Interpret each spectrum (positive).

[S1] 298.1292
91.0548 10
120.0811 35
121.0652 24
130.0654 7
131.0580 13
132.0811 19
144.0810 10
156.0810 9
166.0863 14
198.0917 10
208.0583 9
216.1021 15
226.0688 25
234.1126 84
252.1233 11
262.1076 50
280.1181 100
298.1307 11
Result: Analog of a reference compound (O=CC(NC(Cc1ccccc1)C(=O)O)C(O)C(O)C(O)CO); mass difference -30.0106, -CH2O. Ion C14H20NO6+, neutral C14H19NO6. The formula is firmer than the structure. It comes off at 0.8 min.
Peak formulas, by exact mass: 298.1307: C14H20NO6+ (precursor) | 280.1181: C14H18NO5+ (loss of H2O) | 262.1076: C14H16NO4+ (loss of 2 H2O) | 252.1233: C13H18NO4+ (loss of CH2O2) | 234.1126: C13H16NO3+ (loss of CH2O2 + H2O) | 216.1021: C13H14NO2+ (loss of CH6O4) | 198.0917: C13H12NO+ | 166.0863: C9H12NO2+ | 156.0810: C11H10N+ | 144.0810: C10H10N+ | 132.0811: C9H10N+ | 130.0654: C9H8N+ | 120.0811: C8H10N+ | 91.0548: C7H7+

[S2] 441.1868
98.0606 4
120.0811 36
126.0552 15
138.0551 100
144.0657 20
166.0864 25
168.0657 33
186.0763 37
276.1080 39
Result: C20H29N2O9+; most likely C20H28N2O9 as [M+H]+. No structure assigned. Estimated probability 1.00. It comes off at 0.8 min.
Peak formulas, by exact mass: 276.1080: C11H18NO7+ | 186.0763: C8H12NO4+ | 168.0657: C8H10NO3+ | 166.0864: C9H12NO2+ | 144.0657: C6H10NO3+ | 138.0551: C7H8NO2+ | 126.0552: C6H8NO2+ | 120.0811: C8H10N+ | 98.0606: C5H8NO+

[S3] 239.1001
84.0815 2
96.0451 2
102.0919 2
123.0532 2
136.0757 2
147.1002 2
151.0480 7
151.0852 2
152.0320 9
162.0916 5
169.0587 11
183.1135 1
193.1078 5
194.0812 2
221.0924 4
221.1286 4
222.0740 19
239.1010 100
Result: C9H16N2O4, [M+Na]+: CCCC(=O)NC(CCC(N)=O)C(=O)O or an isomer (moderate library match). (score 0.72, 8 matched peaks). It comes off at 0.8 min.
Peak formulas, by exact mass: 239.1010: C9H16N2NaO4+ (precursor) | 222.0740: C9H13NNaO4+ (loss of NH3) | 169.0587: C5H10N2NaO3+ (loss of C4H6O) | 152.0320: C5H7NNaO3+ (loss of C4H9NO) | 151.0480: C5H8N2NaO2+ (loss of C4H8O2) | 123.0532: C4H8N2NaO+

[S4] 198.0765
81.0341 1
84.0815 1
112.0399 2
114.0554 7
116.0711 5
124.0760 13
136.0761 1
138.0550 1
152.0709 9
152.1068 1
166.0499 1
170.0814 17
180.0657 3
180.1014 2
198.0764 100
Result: Ion formula C9H12NO4+; adduct and structure open. Estimated probability 1.00. It comes off at 0.8 min.
Possible structures for C9H13NO5 [M+H-H2O]+ (probability): Succinyl-L-proline, O=C(O)CCC(=O)N1CCCC1C(=O)O: 19% | something else: 81%
Peak formulas, by exact mass: 198.0764: C9H12NO4+ (precursor) | 180.0657: C9H10NO3+ (loss of H2O) | 170.0814: C8H12NO3+ (loss of CO) | 166.0499: C8H8NO3+ (loss of CH4O) | 152.0709: C8H10NO2+ (loss of CH2O2) | 138.0550: C7H8NO2+ (loss of C2H4O2) | 136.0761: C8H10NO+ (loss of CH2O3) | 124.0760: C7H10NO+ (loss of C2H2O3) | 116.0711: C5H10NO2+ (loss of C4H2O2) | 114.0554: C5H8NO2+ (loss of C4H4O2) | 112.0399: C5H6NO2+ (loss of C4H6O2) | 84.0815: C5H10N+ | 81.0341: C5H5O+

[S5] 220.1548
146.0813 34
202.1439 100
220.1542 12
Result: C10H22NO4+; most likely C10H21NO4 as [M+H]+. No structure assigned. Estimated probability 0.98. It comes off at 0.8 min.
Peak formulas, by exact mass: 220.1542: C10H22NO4+ (precursor) | 202.1439: C10H20NO3+ (loss of H2O) | 146.0813: C6H12NO3+ (loss of C4H10O)

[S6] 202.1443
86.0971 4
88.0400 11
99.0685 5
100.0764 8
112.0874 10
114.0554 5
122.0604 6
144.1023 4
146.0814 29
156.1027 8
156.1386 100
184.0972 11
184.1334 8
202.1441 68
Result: Ion formula C10H20NO3+; adduct and structure open. Likely class: Carboxylic acids and derivatives. Estimated probability 1.00. It comes off at 0.8 min.
Peak formulas, by exact mass: 202.1441: C10H20NO3+ (precursor) | 184.1334: C10H18NO2+ (loss of H2O) | 156.1386: C9H18NO+ (loss of CH2O2) | 156.1027: C8H14NO2+ (loss of C2H6O) | 146.0814: C6H12NO3+ (loss of C4H8) | 144.1023: C7H14NO2+ (loss of C3H6O) | 122.0604: C7H8NO+ (loss of C3H12O2) | 114.0554: C5H8NO2+ (loss of C5H12O) | 100.0764: C5H10NO+ | 88.0400: C3H6NO2+ | 86.0971: C5H12N+

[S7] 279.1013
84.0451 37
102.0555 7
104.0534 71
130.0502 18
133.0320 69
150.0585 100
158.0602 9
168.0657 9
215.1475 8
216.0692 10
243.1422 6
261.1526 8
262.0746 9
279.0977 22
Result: [M+H]+, C10H18N2O5S, CSCCC(NC(=O)CCC(N)C(=O)O)C(=O)O, gamma-Glutamylmethionine [level 2]. Belongs to Organic acids and derivatives > Carboxylic acids and derivatives. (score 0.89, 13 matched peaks). It comes off at 0.8 min.
Peak formulas, by exact mass: 262.0746: C10H16NO5S+ (loss of NH3) | 216.0692: C9H14NO3S+ (loss of CH5NO2) | 168.0657: C8H10NO3+ | 150.0585: C5H12NO2S+ (*NC(CCSC)C(=O)O) | 133.0320: C5H9O2S+ (*C(CCSC)C(=O)O) | 130.0502: C5H8NO3+ (*C(=O)CCC(N)C(=O)O) | 104.0534: C4H10NS+ | 102.0555: C4H8NO2+ (*CCC(N)C(=O)O) | 84.0451: C4H6NO+

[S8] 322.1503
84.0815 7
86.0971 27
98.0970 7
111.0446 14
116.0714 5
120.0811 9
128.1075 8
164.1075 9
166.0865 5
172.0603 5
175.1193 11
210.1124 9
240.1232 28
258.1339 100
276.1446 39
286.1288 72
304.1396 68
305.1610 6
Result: C13H24NO8+; most likely C13H23NO8 as [M+H]+. No structure assigned. Likely class: Carboxylic acids and derivatives. Estimated probability 0.98. It comes off at 0.8 min.
Peak formulas, by exact mass: 304.1396: C13H22NO7+ (loss of H2O) | 286.1288: C13H20NO6+ (loss of 2 H2O) | 276.1446: C12H22NO6+ (loss of CH2O2) | 258.1339: C12H20NO5+ (loss of CH2O2 + H2O) | 240.1232: C12H18NO4+ (loss of CH6O4) | 210.1124: C11H16NO3+ | 172.0603: C7H10NO4+ | 166.0865: C9H12NO2+ | 164.1075: C10H14NO+ | 128.1075: C7H14NO+ | 120.0811: C8H10N+ | 116.0714: C5H10NO2+ | 111.0446: C6H7O2+ | 98.0970: C6H12N+ | 86.0971: C5H12N+ | 84.0815: C5H10N+

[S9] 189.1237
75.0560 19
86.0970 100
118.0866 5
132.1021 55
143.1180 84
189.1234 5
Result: Ion formula C8H17N2O3+; adduct and structure open. Likely class: Carboxylic acids and derivatives. Estimated probability 1.00. It comes off at 0.9 min.
Peak formulas, by exact mass: 189.1234: C8H17N2O3+ (precursor) | 143.1180: C7H15N2O+ (loss of CH2O2) | 132.1021: C6H14NO2+ (loss of C2H3NO) | 118.0866: C5H12NO2+ (loss of C3H5NO) | 86.0970: C5H12N+ | 75.0560: C2H7N2O+

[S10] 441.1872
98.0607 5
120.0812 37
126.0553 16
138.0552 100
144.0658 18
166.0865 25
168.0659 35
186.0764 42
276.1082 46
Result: C20H29N2O9+; most likely C20H28N2O9 as [M+H]+. No structure assigned. Estimated probability 1.00. It comes off at 0.9 min.
Peak formulas, by exact mass: 276.1082: C11H18NO7+ | 186.0764: C8H12NO4+ | 168.0659: C8H10NO3+ | 166.0865: C9H12NO2+ | 144.0658: C6H10NO3+ | 138.0552: C7H8NO2+ | 126.0553: C6H8NO2+ | 120.0812: C8H10N+ | 98.0607: C5H8NO+

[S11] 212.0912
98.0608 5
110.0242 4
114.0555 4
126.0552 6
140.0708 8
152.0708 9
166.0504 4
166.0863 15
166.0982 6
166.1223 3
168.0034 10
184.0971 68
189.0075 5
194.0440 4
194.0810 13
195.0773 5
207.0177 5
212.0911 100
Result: C10H14NO4+; most likely C10H13NO4 as [M+H]+. No structure assigned. Estimated probability 0.91. It comes off at 0.9 min.
Peak formulas, by exact mass: 212.0911: C10H14NO4+ (precursor) | 194.0810: C10H12NO3+ (loss of H2O) | 184.0971: C9H14NO3+ (loss of CO) | 166.0863: C9H12NO2+ (loss of CH2O2) | 166.0504: C8H8NO3+ (loss of C2H6O) | 152.0708: C8H10NO2+ (loss of C2H4O2) | 140.0708: C7H10NO2+ (loss of C3H4O2) | 126.0552: C6H8NO2+ (loss of C4H6O2) | 114.0555: C5H8NO2+ (loss of C5H6O2) | 110.0242: C5H4NO2+ | 98.0608: C5H8NO+

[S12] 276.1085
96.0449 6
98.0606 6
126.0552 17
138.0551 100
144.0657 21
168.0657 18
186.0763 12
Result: Ion formula C11H18NO7+; adduct and structure open. Likely class: Organooxygen compounds. Estimated probability 1.00. It comes off at 0.9 min.
Peak formulas, by exact mass: 186.0763: C8H12NO4+ (loss of C3H6O3) | 168.0657: C8H10NO3+ | 144.0657: C6H10NO3+ | 138.0551: C7H8NO2+ | 126.0552: C6H8NO2+ | 98.0606: C5H8NO+ | 96.0449: C5H6NO+

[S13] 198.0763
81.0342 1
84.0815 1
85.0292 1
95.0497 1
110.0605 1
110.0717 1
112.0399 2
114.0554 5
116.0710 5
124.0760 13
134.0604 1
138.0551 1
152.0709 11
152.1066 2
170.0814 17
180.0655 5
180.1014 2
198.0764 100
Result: Ion formula C9H12NO4+; adduct and structure open. Estimated probability 1.00. It comes off at 0.9 min.
Possible structures for C9H13NO5 [M+H-H2O]+ (probability): Succinyl-L-proline, O=C(O)CCC(=O)N1CCCC1C(=O)O: 19% | something else: 81%
Peak formulas, by exact mass: 198.0764: C9H12NO4+ (precursor) | 180.0655: C9H10NO3+ (loss of H2O) | 170.0814: C8H12NO3+ (loss of CO) | 152.0709: C8H10NO2+ (loss of CH2O2) | 138.0551: C7H8NO2+ (loss of C2H4O2) | 134.0604: C8H8NO+ (loss of CH2O2 + H2O) | 124.0760: C7H10NO+ (loss of C2H2O3) | 116.0710: C5H10NO2+ (loss of C4H2O2) | 114.0554: C5H8NO2+ (loss of C4H4O2) | 112.0399: C5H6NO2+ (loss of C4H6O2) | 110.0605: C6H8NO+ (loss of C3H4O3) | 95.0497: C6H7O+ | 85.0292: C4H5O2+ | 84.0815: C5H10N+ | 81.0342: C5H5O+

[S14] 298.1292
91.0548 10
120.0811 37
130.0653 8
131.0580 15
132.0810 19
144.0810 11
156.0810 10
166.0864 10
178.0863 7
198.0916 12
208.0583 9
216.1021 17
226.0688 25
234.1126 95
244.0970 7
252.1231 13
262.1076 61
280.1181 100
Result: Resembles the [M+H]+ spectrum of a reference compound (O=CC(NC(Cc1ccccc1)C(=O)O)C(O)C(O)C(O)CO, m/z 328.1391); the precursor differs by -CH2O. Ion C14H20NO6+, neutral C14H19NO6. The link is tentative. It comes off at 0.9 min.
Peak formulas, by exact mass: 280.1181: C14H18NO5+ (loss of H2O) | 262.1076: C14H16NO4+ (loss of 2 H2O) | 252.1231: C13H18NO4+ (loss of CH2O2) | 244.0970: C14H14NO3+ (loss of 3 H2O) | 234.1126: C13H16NO3+ (loss of CH2O2 + H2O) | 216.1021: C13H14NO2+ (loss of CH6O4) | 198.0916: C13H12NO+ | 178.0863: C10H12NO2+ | 166.0864: C9H12NO2+ | 156.0810: C11H10N+ | 144.0810: C10H10N+ | 132.0810: C9H10N+ | 130.0653: C9H8N+ | 120.0811: C8H10N+ | 91.0548: C7H7+

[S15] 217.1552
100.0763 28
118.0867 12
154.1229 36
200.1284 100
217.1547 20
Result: C10H21N2O3+; most likely C10H20N2O3 as [M+H]+. No structure assigned. Likely class: Carboxylic acids and derivatives. Estimated probability 0.99. It comes off at 0.9 min.
Possible structures for C10H20N2O3 [M+H]+ (probability): 2-(5-aminopentanoylamino)-3-methylbutanoic acid, CC(C)C(NC(=O)CCCCN)C(=O)O: 15% | something else: 85%
Peak formulas, by exact mass: 217.1547: C10H21N2O3+ (precursor) | 200.1284: C10H18NO3+ (loss of NH3) | 154.1229: C9H16NO+ (loss of CH5NO2) | 118.0867: C5H12NO2+ (loss of C5H9NO) | 100.0763: C5H10NO+

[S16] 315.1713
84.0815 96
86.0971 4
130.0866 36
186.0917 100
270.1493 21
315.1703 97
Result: Ion formula C18H23N2O3+; adduct and structure open. Estimated probability 0.98. It comes off at 0.9 min.
Peak formulas, by exact mass: 315.1703: C18H23N2O3+ (precursor) | 270.1493: C17H20NO2+ (loss of CH3NO) | 186.0917: C12H12NO+ | 130.0866: C6H12NO2+ | 86.0971: C5H12N+ | 84.0815: C5H10N+

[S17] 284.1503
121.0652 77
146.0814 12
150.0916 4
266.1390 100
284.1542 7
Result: C14H22NO5+; most likely C14H21NO5 as [M+H]+. No structure assigned. Estimated probability 0.88. It comes off at 0.9 min.
Peak formulas, by exact mass: 266.1390: C14H20NO4+ (loss of H2O) | 150.0916: C9H12NO+ | 146.0814: C6H12NO3+ | 121.0652: C8H9O+

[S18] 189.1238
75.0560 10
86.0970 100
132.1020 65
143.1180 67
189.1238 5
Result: C8H17N2O3+; most likely C8H16N2O3 as [M+H]+. No structure assigned. Likely class: Carboxylic acids and derivatives. Estimated probability 0.98. It comes off at 1.0 min.
Possible structures for C8H16N2O3 [M+H]+ (probability): Gly-Ile, CCC(C)C(NC(=O)CN)C(=O)O: 16% | Gly-Leu, CC(C)CC(NC(=O)CN)C(=O)O: 12% | something else: 72%
Peak formulas, by exact mass: 189.1238: C8H17N2O3+ (precursor) | 143.1180: C7H15N2O+ (loss of CH2O2) | 132.1020: C6H14NO2+ (loss of C2H3NO) | 86.0970: C5H12N+ | 75.0560: C2H7N2O+

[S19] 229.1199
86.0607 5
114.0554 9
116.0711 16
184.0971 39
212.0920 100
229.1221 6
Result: C10H17N2O4+; most likely C10H16N2O4 as [M+H]+. No structure assigned. Likely class: Carboxylic acids and derivatives. Estimated probability 0.96. It comes off at 1.0 min.
Possible structures for C10H16N2O4 [M+H]+ (probability): NC(=O)CCCC(=O)N1CCCC1C(=O)O (in silico): 21% | something else: 79%
Peak formulas, by exact mass: 212.0920: C10H14NO4+ (loss of NH3) | 184.0971: C9H14NO3+ (loss of CH3NO) | 116.0711: C5H10NO2+ | 114.0554: C5H8NO2+ | 86.0607: C4H8NO+

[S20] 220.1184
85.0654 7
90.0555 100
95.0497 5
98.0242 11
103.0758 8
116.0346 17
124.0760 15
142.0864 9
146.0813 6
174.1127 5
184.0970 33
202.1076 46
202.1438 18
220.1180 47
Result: Putatively pantothenic acid (C9H17NO5, [M+H]+): CC(C)(CO)C(O)C(=O)NCCC(=O)O Regioisomers cannot be ruled out by MS2. Belongs to Organooxygen compounds. It comes off at 1.0 min.
Peak formulas, by exact mass: 220.1180: C9H18NO5+ (precursor) | 202.1076: C9H16NO4+ (loss of H2O) | 184.0970: C9H14NO3+ (loss of 2 H2O) | 174.1127: C8H16NO3+ (loss of CH2O2) | 142.0864: C7H12NO2+ (loss of C2H6O3) | 124.0760: C7H10NO+ (loss of C2H8O4) | 116.0346: C4H6NO3+ (*C(=O)NCCC(=O)O) | 103.0758: C5H11O2+ (*C(O)C(C)(C)CO) | 98.0242: C4H4NO2+ | 95.0497: C6H7O+ | 90.0555: C3H8NO2+ | 85.0654: C5H9O+

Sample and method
Organism: Mus musculus
Acquired on: Q Exactive
Study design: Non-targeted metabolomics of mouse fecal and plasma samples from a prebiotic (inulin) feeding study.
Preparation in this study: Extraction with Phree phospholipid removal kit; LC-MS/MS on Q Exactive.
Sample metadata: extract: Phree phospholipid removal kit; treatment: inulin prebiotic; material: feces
Data set: Plasma and Fecal Samples
Tags: metabolomics, plasma
MassIVE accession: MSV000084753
